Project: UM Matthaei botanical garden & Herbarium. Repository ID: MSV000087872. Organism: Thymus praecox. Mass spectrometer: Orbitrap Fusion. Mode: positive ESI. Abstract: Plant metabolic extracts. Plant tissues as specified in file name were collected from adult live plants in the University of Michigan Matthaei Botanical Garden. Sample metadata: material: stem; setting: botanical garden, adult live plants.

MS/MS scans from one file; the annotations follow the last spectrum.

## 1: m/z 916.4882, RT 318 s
picco 127.0389: 100 C6H7O3+
picco 105.0184: 99 C3H5O4+
picco 407.3301: 71 C29H43O+
picco 205.1584: 69 C14H21O+
picco 201.1635: 62 C15H21+
picco 231.0495: 62 C9H11O7+
picco 85.0288: 61 C4H5O2+
picco 145.0494: 57 C6H9O4+
picco 425.3406: 49 C29H45O2+
picco 109.0286: 28 C6H5O2+
picco 189.1635: 28 C14H21+
picco 97.0287: 28 C5H5O2+
picco 249.0601: 28 C9H13O8+
picco 453.3358: 27 C30H45O3+
picco 187.1479: 22 C14H19+
picco 428.1395: 18 C15H26NO13+
picco 435.3253: 18 C30H43O2+
picco 159.0285: 17 C6H7O5+
picco 87.0080: 16 C3H3O3+
picco 213.0390: 15 C9H9O6+
picco 223.1688: 14 C14H23O2+
picco 207.1741: 14 C14H23O+
picco 219.1741: 13 C15H23O+
picco 247.1688: 12 C16H23O2+
picco 203.1789: 10 C15H23+
picco 147.1167: 9 C11H15+
picco 389.3206: 8 C29H41+
picco 471.3457: 8 C30H47O4+
picco 99.0443: 8 C5H7O2+
picco 69.0341: 7 C4H5O+
picco 177.1635: 7 C13H21+
picco 81.0341: 7 C5H5O+
picco 253.0705: 6 C12H13O6+
picco 173.1320: 5 C13H17+
picco 189.0387: 5 C7H9O6+
picco 175.1478: 5 C13H19+
## 2: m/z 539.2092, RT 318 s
picco 539.2087: 100 C24H36NaO12+ (precursor)
picco 425.1404: 61 C18H26NaO10+ loss of C6H10O2
picco 289.0522: 25 C9H14NaO9+
picco 381.1514: 24 C17H26NaO8+ loss of C7H10O4
picco 495.2212: 23 C23H36NaO10+ loss of CO2
picco 273.1461: 19 C15H22NaO3+
picco 291.1551: 13 C15H24NaO4+
picco 363.2501: 8
picco 177.0543: 7 C10H9O3+
picco 429.1347: 7 C17H26NaO11+ loss of C7H10O
picco 339.1427: 6
picco 345.2407: 5
picco 245.0627: 4 C8H14NaO7+
picco 453.2099: 4 C21H34NaO9+ loss of C3H2O3
picco 446.4492: 3
picco 271.0419: 3 C9H12NaO8+
picco 347.2563: 3
picco 324.8441: 3
picco 186.9602: 3
picco 52.0042: 2
## 3: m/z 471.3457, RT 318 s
picco 205.1584: 100 C14H21O+
picco 201.1635: 93 C15H21+
picco 407.3301: 49 C29H43O+ loss of CH2O2 + H2O
picco 187.1479: 35 C14H19+
picco 425.3409: 29 C29H45O2+ loss of CH2O2
picco 189.1635: 25 C14H21+
picco 147.1167: 17 C11H15+
picco 219.1741: 16 C15H23O+
picco 177.1636: 15 C13H21+
picco 203.1791: 15 C15H23+
picco 247.1689: 14 C16H23O2+
picco 223.1690: 14 C14H23O2+
picco 207.1740: 12 C14H23O+
picco 163.0387: 11 C9H7O3+
picco 175.1477: 10 C13H19+
picco 453.3369: 10 C30H45O3+ loss of H2O
picco 435.3259: 10 C30H43O2+ loss of 2 H2O
picco 159.1166: 9 C12H15+
picco 119.0856: 8 C9H11+
picco 135.1167: 8 C10H15+
picco 173.1323: 8 C13H17+
picco 309.1076: 8
picco 389.3185: 7 C29H41+ loss of CH6O4
picco 145.1009: 7 C11H13+
picco 133.1010: 7 C10H13+
picco 161.1323: 7 C12H17+
picco 471.3474: 7 C30H47O4+ (precursor)
picco 121.1013: 6 C9H13+
picco 149.1322: 6 C11H17+
picco 95.0859: 6 C7H11+
picco 109.1016: 6 C8H13+
picco 163.1480: 6 C12H19+
picco 191.1795: 5 C14H23+
picco 107.0857: 5 C8H11+
picco 215.1785: 5 C16H23+
picco 199.1481: 5 C15H19+
## 4: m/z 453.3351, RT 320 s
picco 205.1584: 100 C14H21O+
picco 201.1635: 100 C15H21+
picco 189.1635: 79 C14H21+
picco 407.3303: 72 C29H43O+ loss of CH2O2
picco 453.3363: 55 C30H45O3+ (precursor)
picco 187.1479: 49 C14H19+
picco 435.3256: 32 C30H43O2+ loss of H2O
picco 247.1687: 30 C16H23O2+
picco 203.1791: 24 C15H23+
picco 119.0855: 23 C9H11+
picco 173.1322: 17 C13H17+
picco 175.1480: 16 C13H19+
picco 159.1165: 15 C12H15+
picco 177.1634: 15 C13H21+
picco 213.1633: 14 C16H21+
picco 133.1011: 14 C10H13+
picco 161.1321: 14 C12H17+
picco 207.1739: 14 C14H23O+
picco 95.0859: 13 C7H11+
picco 147.1165: 11 C11H15+
picco 145.1013: 11 C11H13+
picco 121.1013: 11 C9H13+
picco 107.0856: 10 C8H11+
picco 109.1013: 10 C8H13+
picco 135.1167: 10 C10H15+
picco 163.1479: 10 C12H19+
picco 199.1480: 9 C15H19+
picco 215.1790: 9 C16H23+
picco 389.3196: 8 C29H41+ loss of CH2O2 + H2O
picco 219.1738: 8 C15H23O+
picco 149.1324: 8 C11H17+
picco 409.3468: 7 C29H45O+ loss of CO2
picco 163.1114: 7 C11H15O+
picco 223.1687: 6 C14H23O2+
picco 227.1782: 6 C17H23+
picco 191.1792: 5 C14H23+
## 5: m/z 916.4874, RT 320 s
picco 127.0390: 100 C6H7O3+
picco 407.3302: 70 C29H43O+
picco 205.1582: 70 C14H21O+
picco 105.0185: 70 C3H5O4+
picco 145.0494: 65 C6H9O4+
picco 201.1633: 57 C15H21+
picco 425.3400: 57 C29H45O2+
picco 231.0495: 55 C9H11O7+
picco 249.0603: 40 C9H13O8+
picco 85.0288: 37 C4H5O2+
picco 97.0286: 29 C5H5O2+
picco 453.3336: 27 C30H45O3+
picco 189.1631: 25 C14H21+
picco 187.1478: 21 C14H19+
picco 109.0283: 21 C6H5O2+
picco 223.1686: 17 C14H23O2+
picco 435.3242: 16 C30H43O2+
picco 87.0081: 15 C3H3O3+
picco 219.1738: 14 C15H23O+
picco 213.0388: 14 C9H9O6+
picco 207.1735: 13 C14H23O+
picco 389.3191: 13 C29H41+
picco 247.1681: 12 C16H23O2+
picco 159.0286: 11 C6H7O5+
picco 203.1790: 11 C15H23+
picco 428.1405: 10
picco 471.3437: 9
picco 99.0444: 9 C5H7O2+
picco 69.0342: 8 C4H5O+
picco 443.3509: 8 C29H47O3+
picco 177.1641: 8 C13H21+
picco 161.1328: 7 C12H17+
picco 747.8531: 7
picco 147.1166: 7 C11H15+
picco 173.1326: 6 C13H17+
picco 95.0857: 6 C7H11+
## 6: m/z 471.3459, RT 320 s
picco 205.1584: 100 C14H21O+
picco 201.1634: 70 C15H21+
picco 407.3302: 46 C29H43O+ loss of CH2O2 + H2O
picco 425.3413: 28 C29H45O2+ loss of CH2O2
picco 187.1477: 27 C14H19+
picco 189.1633: 24 C14H21+
picco 203.1792: 23 C15H23+
picco 177.1632: 17 C13H21+
picco 219.1743: 16 C15H23O+
picco 247.1687: 14 C16H23O2+
picco 147.1164: 13 C11H15+
picco 453.3346: 13 C30H45O3+ loss of H2O
picco 471.3456: 11 C30H47O4+ (precursor)
picco 223.1686: 11 C14H23O2+
picco 175.1480: 10 C13H19+
picco 207.1730: 10 C14H23O+
picco 121.1011: 10 C9H13+
picco 133.1012: 9 C10H13+
picco 435.3235: 9 C30H43O2+ loss of 2 H2O
picco 163.1479: 8 C12H19+
picco 191.1801: 8 C14H23+
picco 159.1164: 8 C12H15+
picco 173.1328: 8 C13H17+
picco 119.0853: 8 C9H11+
picco 389.3201: 7 C29H41+ loss of CH6O4
picco 95.0857: 7 C7H11+
picco 149.1322: 6 C11H17+
picco 107.0857: 6 C8H11+
picco 213.1635: 6 C16H21+
picco 135.1167: 6 C10H15+
picco 215.1792: 6 C16H23+
picco 109.1012: 5 C8H13+
picco 409.3445: 5 C29H45O+ loss of CH2O3
picco 353.2823: 5 C25H37O+ loss of C5H10O3
picco 145.1011: 4 C11H13+
picco 177.1271: 4
## 7: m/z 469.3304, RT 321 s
picco 469.3307: 100 C30H45O4+ (precursor)
picco 201.1636: 68 C15H21+
picco 423.3252: 65 C29H43O2+ loss of CH2O2
picco 205.1584: 54 C14H21O+
picco 405.3150: 48 C29H41O+ loss of CH2O2 + H2O
picco 451.3198: 45 C30H43O3+ loss of H2O
picco 187.1478: 40 C14H19+
picco 191.1427: 31 C13H19O+
picco 221.1528: 29 C14H21O2+
picco 199.1477: 24 C15H19+
picco 173.1320: 23 C13H17+
picco 203.1789: 21 C15H23+
picco 247.1686: 21 C16H23O2+
picco 433.3090: 20 C30H41O2+ loss of 2 H2O
picco 189.1638: 16 C14H21+
picco 219.1741: 16 C15H23O+
picco 185.1329: 15 C14H17+
picco 175.1483: 15 C13H19+
picco 159.1171: 14 C12H15+
picco 119.0852: 14 C9H11+
picco 95.0858: 14 C7H11+
picco 133.1009: 14 C10H13+
picco 217.1582: 13 C15H21O+
picco 177.1633: 13 C13H21+
picco 213.1629: 12 C16H21+
picco 147.1168: 12 C11H15+
picco 203.1429: 11 C14H19O+
picco 121.1015: 11 C9H13+
picco 145.1006: 11 C11H13+
picco 161.1322: 11 C12H17+
picco 107.0857: 10 C8H11+
picco 109.1013: 9 C8H13+
picco 407.3310: 9 C29H43O+ loss of CH2O3
picco 163.1479: 9 C12H19+
picco 359.1310: 9
picco 135.1167: 9 C10H15+
## 8: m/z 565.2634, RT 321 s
picco 299.2002: 100 C20H27O2+
picco 203.1062: 28 C13H15O2+
picco 181.0860: 18 C10H13O3+
picco 215.1064: 15 C14H15O2+
picco 317.2108: 10 C20H29O3+
picco 127.0390: 10 C6H7O3+
picco 189.0905: 10 C12H13O2+
picco 221.1163: 9 C13H17O3+
picco 229.1230: 8 C15H17O2+
picco 105.0184: 6 C3H5O4+
picco 85.0290: 6 C4H5O2+
picco 163.0756: 5 C10H11O2+
picco 109.0283: 5 C6H5O2+
picco 243.1387: 5 C16H19O2+
picco 407.2236: 5
picco 145.0491: 5 C6H9O4+
picco 502.9810: 4
picco 412.0486: 3
picco 261.2695: 3
picco 159.0285: 3
picco 86.0923: 3
picco 119.1005: 3
## 9: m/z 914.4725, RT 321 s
picco 127.0389: 100 C6H7O3+
picco 105.0184: 95 C3H5O4+
picco 231.0495: 67 C9H11O7+
picco 145.0493: 56 C6H9O4+
picco 85.0288: 52 C4H5O2+
picco 423.3249: 31 C29H43O2+
picco 249.0600: 29 C9H13O8+
picco 109.0285: 26 C6H5O2+
picco 469.3306: 26 C30H45O4+
picco 201.1635: 24 C15H21+
picco 97.0287: 23 C5H5O2+
picco 221.1531: 19 C14H21O2+
picco 213.0389: 17 C9H9O6+
picco 428.1397: 17 C15H26NO13+
picco 191.1427: 17 C13H19O+
picco 159.0287: 17 C6H7O5+
picco 187.1479: 15 C14H19+
picco 87.0081: 13 C3H3O3+
picco 247.1686: 13 C16H23O2+
picco 405.3154: 13 C29H41O+
picco 451.3209: 12 C30H43O3+
picco 441.3351: 11 C29H45O3+
picco 433.3088: 8 C30H41O2+
picco 203.1792: 8 C15H23+
picco 99.0442: 7 C5H7O2+
picco 205.1590: 6 C14H21O+
picco 173.1321: 6 C13H17+
picco 253.0697: 6 C12H13O6+
picco 69.0341: 6 C4H5O+
picco 81.0340: 6 C5H5O+
picco 393.1008: 6 C15H21O12+
picco 199.1477: 5 C15H19+
picco 175.1479: 4 C13H19+
picco 203.1424: 4 C14H19O+
picco 189.0392: 4
picco 185.1322: 4
## 10: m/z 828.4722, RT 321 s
picco 205.1582: 100 C14H21O+
picco 97.0287: 65 C5H5O2+
picco 201.1635: 59 C15H21+
picco 407.3293: 54 C29H43O+
picco 203.1791: 38 C15H23+
picco 425.3398: 35 C29H45O2+
picco 223.1686: 33 C14H23O2+
picco 189.1634: 31 C14H21+
picco 453.3362: 27 C30H45O3+
picco 340.1236: 25 C12H22NO10+
picco 145.0494: 25 C6H9O4+
picco 187.1481: 25 C14H19+
picco 85.0288: 20 C4H5O2+
picco 247.1689: 18 C16H23O2+
picco 161.0439: 17 C6H9O5+
picco 435.3245: 17 C30H43O2+
picco 207.1739: 14 C14H23O+
picco 219.1740: 12 C15H23O+
picco 177.1631: 12 C13H21+
picco 409.3451: 11 C29H45O+
picco 115.0388: 11 C5H7O3+
picco 163.1479: 10 C12H19+
picco 127.0391: 9 C6H7O3+
picco 389.3209: 9 C29H41+
picco 163.0605: 7 C6H11O5+
picco 133.1011: 7 C10H13+
picco 213.1636: 6 C16H21+
picco 161.1317: 6 C12H17+
picco 215.1794: 5 C16H23+
picco 191.1781: 5
picco 471.3430: 5
picco 95.0857: 4 C7H11+
picco 173.1328: 4 C13H17+
picco 443.3518: 4 C29H47O3+
picco 233.1898: 4 C16H25O+
picco 175.1470: 4 C13H19+
## 11: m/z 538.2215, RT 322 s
picco 263.1096: 100 C15H19O2S+
picco 409.1782: 66 C20H29N2O5S+ loss of C5H7NO3
picco 261.1306: 27 C16H21OS+
picco 231.1378: 24 C15H19O2+
picco 306.1516: 15 C17H24NO2S+
picco 463.1893: 15 C23H31N2O6S+ loss of C2H5NO2
picco 259.1147: 6 C16H19OS+
picco 392.1517: 4 C20H26NO5S+ loss of C5H10N2O3
picco 538.2144: 4
## 12: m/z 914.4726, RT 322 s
picco 127.0388: 100 C6H7O3+
picco 105.0185: 97 C3H5O4+
picco 231.0503: 68 C9H11O7+
picco 145.0493: 58 C6H9O4+
picco 85.0287: 51 C4H5O2+
picco 423.3253: 39 C29H43O2+
picco 97.0289: 30 C5H5O2+
picco 109.0288: 29 C6H5O2+
picco 249.0603: 28 C9H13O8+
picco 469.3331: 24 C33H43NO+•
picco 428.1399: 20 C15H26NO13+
picco 159.0283: 19 C6H7O5+
picco 191.1429: 19 C13H19O+
picco 201.1632: 18 C15H21+
picco 451.3202: 18 C30H43O3+
picco 221.1523: 18 C14H21O2+
picco 187.1477: 15 C14H19+
picco 213.0390: 15 C9H9O6+
picco 441.3366: 14 C29H45O3+
picco 203.1799: 14 C15H23+
picco 87.0082: 10 C3H3O3+
picco 433.3075: 10 C30H41O2+
picco 247.1692: 8 C16H23O2+
picco 205.1574: 8 C14H21O+
picco 286.3289: 8
picco 405.3150: 8 C29H41O+
picco 594.6508: 7
picco 245.1526: 7 C16H21O2+
picco 271.0800: 7 C12H15O7+
picco 729.3328: 7 C35H53O16+ loss of C10H19NO2
picco 290.2314: 7 C15H32NO4+
picco 269.3365: 7
picco 327.3415: 6
picco 173.1327: 6 C13H17+
picco 224.7795: 6
picco 121.1007: 6 C9H13+
## 13: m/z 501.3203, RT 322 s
picco 201.1634: 100 C15H21+
picco 235.1324: 41 C14H19O3+
picco 187.1479: 36 C14H19+
picco 191.1425: 26 C13H19O+
picco 147.1168: 26 C11H15+
picco 437.3051: 25 C29H41O3+ loss of CH2O2 + H2O
picco 455.3141: 20 C29H43O4+ loss of CH2O2
picco 219.1738: 19 C15H23O+
picco 173.1323: 15 C13H17+
picco 203.1796: 15 C15H23+
picco 391.2980: 13 C28H39O+ loss of C2H6O5
picco 119.0852: 12 C9H11+
picco 131.0856: 12 C10H11+
picco 189.1635: 10 C14H21+
picco 159.1163: 9 C12H15+
picco 199.1478: 9 C15H19+
picco 175.1481: 9 C13H19+
picco 247.1690: 8 C16H23O2+
picco 189.1270: 8 C13H17O+
picco 161.1322: 8 C12H17+
picco 185.1323: 7 C14H17+
picco 133.1011: 7 C10H13+
picco 145.1009: 7 C11H13+
picco 419.2947: 7 C29H39O2+ loss of CH6O4
picco 249.1478: 7 C15H21O3+
picco 163.1481: 7 C12H19+
picco 203.1429: 7 C14H19O+
picco 235.1696: 7 C15H23O2+
picco 409.3084: 7 C28H41O2+ loss of C2H4O4
picco 253.1429: 6 C14H21O4+
picco 483.3090: 6 C30H43O5+ loss of H2O
picco 107.0856: 6 C8H11+
picco 135.1162: 5 C10H15+
picco 237.1484: 5 C14H21O3+
picco 219.1378: 5 C14H19O2+
picco 177.1271: 5 C12H17O+
## 14: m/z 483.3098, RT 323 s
picco 201.1632: 100 C15H21+
picco 483.3100: 86 C30H43O5+ (precursor)
picco 235.1689: 78 C15H23O2+
picco 173.1325: 64 C13H17+
picco 187.1477: 51 C14H19+
picco 437.3048: 50 C29H41O3+ loss of CH2O2
picco 175.1485: 45 C13H19+
picco 191.1427: 42 C13H19O+
picco 217.1585: 37 C15H21O+
picco 219.1373: 31 C14H19O2+
picco 419.2939: 31 C29H39O2+ loss of CH2O2 + H2O
picco 147.1166: 29 C11H15+
picco 199.1482: 29 C15H19+
picco 133.1011: 28 C10H13+
picco 235.1319: 28 C14H19O3+
picco 465.2999: 25 C30H41O4+ loss of H2O
picco 247.1694: 24 C16H23O2+
picco 145.1009: 23 C11H13+
picco 159.1166: 22 C12H15+
picco 95.0858: 22 C7H11+
picco 119.0857: 21 C9H11+
picco 205.1586: 20 C14H21O+
picco 217.1219: 19 C14H17O2+
picco 203.1789: 18 C15H23+
picco 127.0389: 18 C6H7O3+
picco 85.0287: 17 C4H5O2+
picco 105.0705: 17 C8H9+
picco 131.0854: 16 C10H11+
picco 189.1632: 16 C14H21+
picco 161.1321: 16 C12H17+
picco 373.1436: 16
picco 263.1272: 14 C15H19O4+
picco 163.1483: 13 C12H19+
picco 433.1848: 13
picco 107.0857: 13 C8H11+
picco 171.1158: 13 C13H15+
## 15: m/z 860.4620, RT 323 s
picco 205.1583: 100 C14H21O+
picco 147.0285: 78 C5H7O5+
picco 127.0389: 70 C6H7O3+
picco 407.3316: 67 C29H43O+
picco 201.1636: 66 C15H21+
picco 425.3417: 57 C29H45O2+
picco 193.0339: 53 C6H9O7+
picco 187.1474: 38 C14H19+
picco 453.3370: 37 C30H45O3+
picco 203.1789: 36 C15H23+
picco 189.1640: 35 C14H21+
picco 223.1689: 31 C14H23O2+
picco 145.0493: 31 C6H9O4+
picco 247.1686: 29 C16H23O2+
picco 231.0497: 28 C9H11O7+
picco 85.0289: 25 C4H5O2+
picco 249.0603: 23 C9H13O8+
picco 97.0287: 20 C5H5O2+
picco 219.1746: 16 C15H23O+
picco 207.1742: 15 C14H23O+
picco 389.3158: 13
picco 435.3241: 13 C30H43O2+
picco 177.1633: 13 C13H21+
picco 157.0496: 13 C7H9O4+
picco 213.1634: 11 C16H21+
picco 119.0338: 11 C4H7O4+
picco 185.0448: 11 C8H9O5+
picco 213.0408: 10 C12H7NO3+•
picco 471.3470: 9 C30H47O4+
picco 161.1322: 9 C12H17+
picco 163.1478: 9 C12H19+
picco 171.0282: 8 C7H7O5+
picco 119.0852: 8 C9H11+
picco 626.6891: 8
picco 140.1454: 7
picco 187.0598: 7 C8H11O5+
## 16: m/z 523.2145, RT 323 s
picco 413.1410: 100 C17H26NaO10+ loss of C7H10O
picco 289.0522: 52 C9H14NaO9+
picco 523.2141: 40 C24H36NaO11+ (precursor)
picco 369.1508: 20 C16H26NaO8+ loss of C8H10O3
picco 257.1506: 12 C15H22NaO2+
picco 287.0368: 11 C9H12NaO9+
picco 479.2249: 6 C23H36NaO9+ loss of CO2
picco 259.1659: 6 C15H24NaO2+
picco 245.0621: 4
## 17: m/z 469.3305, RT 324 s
picco 469.3309: 100 C30H45O4+ (precursor)
picco 201.1634: 87 C15H21+
picco 83.0496: 68 C5H7O+
picco 349.0887: 60
picco 331.0783: 57
picco 205.1585: 54 C14H21O+
picco 161.1323: 49 C12H17+
picco 405.3142: 47 C29H41O+ loss of CH2O2 + H2O
picco 423.3250: 45 C29H43O2+ loss of CH2O2
picco 451.3194: 42 C30H43O3+ loss of H2O
picco 203.1790: 41 C15H23+
picco 187.1478: 39 C14H19+
picco 203.1430: 38 C14H19O+
picco 247.1688: 31 C16H23O2+
picco 147.1165: 31 C11H15+
picco 249.1479: 30 C15H21O3+
picco 149.1323: 29 C11H17+
picco 175.1480: 28 C13H19+
picco 133.1010: 25 C10H13+
picco 173.1322: 25 C13H17+
picco 189.1638: 24 C14H21+
picco 219.1736: 23 C15H23O+
picco 119.0856: 23 C9H11+
picco 217.1586: 22 C15H21O+
picco 199.1476: 21 C15H19+
picco 159.1166: 20 C12H15+
picco 185.1323: 20 C14H17+
picco 177.1632: 20 C13H21+
picco 107.0856: 18 C8H11+
picco 95.0859: 18 C7H11+
picco 145.1010: 17 C11H13+
picco 411.2881: 15 C27H39O3+ loss of C3H6O
picco 121.1012: 15 C9H13+
picco 109.1014: 14 C8H13+
picco 191.1429: 14 C13H19O+
picco 163.1478: 14 C12H19+
## 18: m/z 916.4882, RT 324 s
picco 231.0495: 100 C9H11O7+
picco 127.0389: 99 C6H7O3+
picco 145.0493: 80 C6H9O4+
picco 249.0600: 73 C9H13O8+
picco 201.1635: 61 C15H21+
picco 205.1584: 59 C14H21O+
picco 407.3296: 58 C29H43O+
picco 425.3409: 49 C29H45O2+
picco 453.3357: 29 C30H45O3+
picco 105.0184: 24 C3H5O4+
picco 189.1635: 23 C14H21+
picco 85.0287: 22 C4H5O2+
picco 97.0287: 21 C5H5O2+
picco 187.1477: 20 C14H19+
picco 219.1739: 14 C15H23O+
picco 471.3466: 13 C30H47O4+
picco 435.3264: 13 C30H43O2+
picco 207.1737: 12 C14H23O+
picco 247.1684: 12 C16H23O2+
picco 223.1692: 11 C14H23O2+
picco 147.1168: 11 C11H15+
picco 203.1786: 10 C15H23+
picco 99.0443: 8 C5H7O2+
picco 87.0082: 8 C3H3O3+
picco 389.3186: 7 C29H41+
picco 443.3528: 7 C29H47O3+
picco 69.0341: 7 C4H5O+
picco 213.0391: 6 C9H9O6+
picco 191.1788: 6 C14H23+
picco 747.8341: 5
picco 159.1165: 5 C12H15+
picco 180.0861: 5 C6H14NO5+
picco 109.0288: 5 C6H5O2+
picco 81.0339: 4 C5H5O+
picco 177.1633: 4 C13H21+
picco 428.1384: 4 C15H26NO13+

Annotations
1 (916.4882): Ion C45H74NO18+, likely [M+NH4]+ of C45H70O18; structure open.
2 (539.2092): Ion C24H36NaO12+, likely [M+Na]+ of C24H36O12; structure open.
3 (471.3457): Composition C30H47O4+; not identified further. Likely class: Prenol lipids.
4 (453.3351): Composition C30H45O3+; not identified further. Likely class: Prenol lipids.
5 (916.4874): Ion C45H74NO18+, likely [M+NH4]+ of C45H70O18; structure open.
6 (471.3459): Composition C30H47O4+; not identified further. Likely class: Prenol lipids. Estimated probability 1.00.
7 (469.3304): Composition C30H45O4+; not identified further. Likely class: Prenol lipids. Estimated probability 1.00.
8 (565.2634): Ion C29H41O11+, likely [M+H]+ of C29H40O11; structure open. Likely class: Prenol lipids.
9 (914.4725): Ion C45H72NO18+, likely [M+NH4]+ of C45H68O18; structure open. Estimated probability 0.98.
10 (828.4722): Composition C42H70NO15+; not identified further. Likely class: Prenol lipids. Estimated probability 1.00.
11 (538.2215): Ion C25H36N3O8S+, likely [M+H]+ of C25H35N3O8S; structure open. Likely class: Carboxylic acids and derivatives. Estimated probability 0.98.
Candidates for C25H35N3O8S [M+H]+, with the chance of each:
- C=C1CCC2C(CSCC(NC(=O)CCC(N)C(=O)O)C(=O)NCC(=O)O)C(=O)OC2C2C(=C)CCC12, p=0.16
- Cc1c(O)c2c(c(C)c1CCSCC(NC(=O)CCC(N)C(=O)O)C(=O)NCC(=O)O)C(=O)C(C)(C)C2 (in silico), p=0.05
- CC1=CCCC2(C)CC3OC(=O)C(CSCC(NC(=O)CCC(N)C(=O)O)C(=O)NCC(=O)O)C3C=C12 (in silico), p=0.03
- not listed, p=0.76
12 (914.4726): Composition C45H72NO18+; not identified further. Estimated probability 0.99.
13 (501.3203): Composition C30H45O6+; not identified further. Likely class: Prenol lipids. Estimated probability 1.00.
14 (483.3098): Composition C30H43O5+; not identified further.
15 (860.4620): Ion C42H70NO17+, likely [M+NH4]+ of C42H66O17; structure open.
16 (523.2145): Ion C24H36NaO11+, likely [M+Na]+ of C24H36O11; structure open.
17 (469.3305): Composition C30H45O4+; not identified further. Likely class: Prenol lipids.
18 (916.4882): Ion C45H74NO18+, likely [M+NH4]+ of C45H70O18; structure open. Estimated probability 0.98.
